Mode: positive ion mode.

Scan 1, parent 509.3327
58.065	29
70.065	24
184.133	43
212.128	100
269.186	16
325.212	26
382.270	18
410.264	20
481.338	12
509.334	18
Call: Likely formula C26H44N4O6 ([M+H]+, ion C26H45N4O6+). Class: Peptidomimetics. (p = 1.00). It comes off at 4.3 min.
Peak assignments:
- 509.334: C26H45N4O6+ (precursor)
- 481.338: C25H45N4O5+ loss of CO
- 410.264: C21H36N3O5+ loss of C5H9NO
- 382.270: C20H36N3O4+ loss of C6H9NO2
- 325.212: C17H29N2O4+ loss of C9H16N2O2
- 269.186: C14H25N2O3+
- 212.128: C11H18NO3+
- 184.133: C10H18NO2+
- 70.065: C4H8N+
- 58.065: C3H8N+

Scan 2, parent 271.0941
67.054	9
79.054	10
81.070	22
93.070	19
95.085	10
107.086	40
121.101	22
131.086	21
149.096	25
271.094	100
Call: Ion formula C14H16NaO4+; adduct and structure open. Another ion of the same compound would help confirm this. (p = 0.90). It comes off at 4.4 min.
Peak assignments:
- 271.094: C14H16NaO4+ (precursor)
- 149.096: C10H13O+ loss of C4H3NaO3
- 131.086: C10H11+ loss of C4H5NaO4
- 121.101: C9H13+ loss of C5H3NaO4
- 107.086: C8H11+ loss of C6H5NaO4
- 95.085: C7H11+ loss of C7H5NaO4
- 93.070: C7H9+ loss of C7H7NaO4
- 81.070: C6H9+ loss of C8H7NaO4
- 79.054: C6H7+ loss of C8H9NaO4
- 67.054: C5H7+

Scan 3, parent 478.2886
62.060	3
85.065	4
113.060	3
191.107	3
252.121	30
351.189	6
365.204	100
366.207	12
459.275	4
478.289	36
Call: Likely formula C23H41N3O6 ([M+Na]+, ion C23H41N3NaO6+). Class: Carboxylic acids and derivatives. (p = 0.99). It comes off at 4.5 min.
Peak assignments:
- 478.289: C23H41N3NaO6+ (precursor)
- 365.204: C17H30N2NaO5+ loss of C6H11NO
- 351.189: C16H28N2NaO5+ loss of C7H13NO
- 252.121: C11H19NNaO4+

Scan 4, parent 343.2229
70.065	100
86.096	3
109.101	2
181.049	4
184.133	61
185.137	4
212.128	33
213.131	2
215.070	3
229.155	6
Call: Likely formula C17H30N2O5 ([M+H]+, ion C17H31N2O5+). Class: Carboxylic acids and derivatives. (p = 0.98). It comes off at 4.0 min.
Peak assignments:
- 229.155: C11H21N2O3+ loss of C6H10O2
- 212.128: C11H18NO3+ loss of C6H13NO2
- 184.133: C10H18NO2+ loss of C7H13NO3
- 70.065: C4H8N+

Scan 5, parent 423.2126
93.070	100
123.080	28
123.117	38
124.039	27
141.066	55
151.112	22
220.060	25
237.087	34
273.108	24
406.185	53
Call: Ion formula C21H31N2O7+; adduct and structure open. (p = 0.96). It comes off at 4.3 min.
Peak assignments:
- 406.185: C21H28NO7+ loss of NH3
- 273.108: C11H17N2O6+ loss of C10H14O
- 237.087: C11H13N2O4+ loss of C10H18O3
- 220.060: C11H10NO4+
- 151.112: C10H15O+
- 141.066: C6H9N2O2+
- 124.039: C6H6NO2+
- 123.117: C9H15+
- 123.080: C8H11O+
- 93.070: C7H9+

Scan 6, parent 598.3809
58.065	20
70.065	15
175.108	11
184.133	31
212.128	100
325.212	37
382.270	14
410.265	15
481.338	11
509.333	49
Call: Likely formula C29H51N5O8 ([M+H]+, ion C29H52N5O8+). (p = 0.99). It comes off at 4.3 min.
Peak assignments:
- 509.333: C26H45N4O6+ loss of C3H7NO2
- 481.338: C25H45N4O5+ loss of C4H7NO3
- 410.265: C21H36N3O5+ loss of C8H16N2O3
- 382.270: C20H36N3O4+
- 325.212: C17H29N2O4+
- 212.128: C11H18NO3+
- 184.133: C10H18NO2+
- 175.108: C7H15N2O3+
- 70.065: C4H8N+
- 58.065: C3H8N+

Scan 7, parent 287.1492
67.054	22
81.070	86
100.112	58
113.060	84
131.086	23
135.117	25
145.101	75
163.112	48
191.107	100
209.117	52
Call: Likely formula C14H22O6 ([M+H]+, ion C14H23O6+). (p = 0.97). It comes off at 4.5 min.
Peak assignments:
- 209.117: C12H17O3+ loss of C2H6O3
- 191.107: C12H15O2+ loss of C2H8O4
- 163.112: C11H15O+ loss of C3H8O5
- 145.101: C11H13+ loss of C3H10O6
- 135.117: C10H15+ loss of C4H8O6
- 131.086: C10H11+ loss of C4H12O6
- 113.060: C6H9O2+ loss of C8H14O4
- 81.070: C6H9+
- 67.054: C5H7+

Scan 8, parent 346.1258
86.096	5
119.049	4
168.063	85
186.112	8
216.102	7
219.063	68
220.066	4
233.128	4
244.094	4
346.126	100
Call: Likely formula C16H21NO6 ([M+Na]+, ion C16H21NNaO6+). (p = 0.98). It comes off at 4.1 min.
Peak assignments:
- 346.126: C16H21NNaO6+ (precursor)
- 244.094: C12H15NNaO3+ loss of C4H6O3
- 219.063: C10H12NaO4+ loss of C6H9NO2
- 216.102: C13H14NO2+ loss of C3H7NaO4
- 186.112: C9H16NO3+ loss of C7H5NaO3
- 168.063: C6H11NNaO3+ loss of C10H10O3
- 119.049: C8H7O+
- 86.096: C5H12N+

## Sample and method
Organism or sample type: Alternaria
Mass spectrometer: Q Exactive
This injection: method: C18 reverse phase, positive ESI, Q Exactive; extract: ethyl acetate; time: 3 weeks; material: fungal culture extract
Dataset: Chemical and Genetic Fungal Diversity
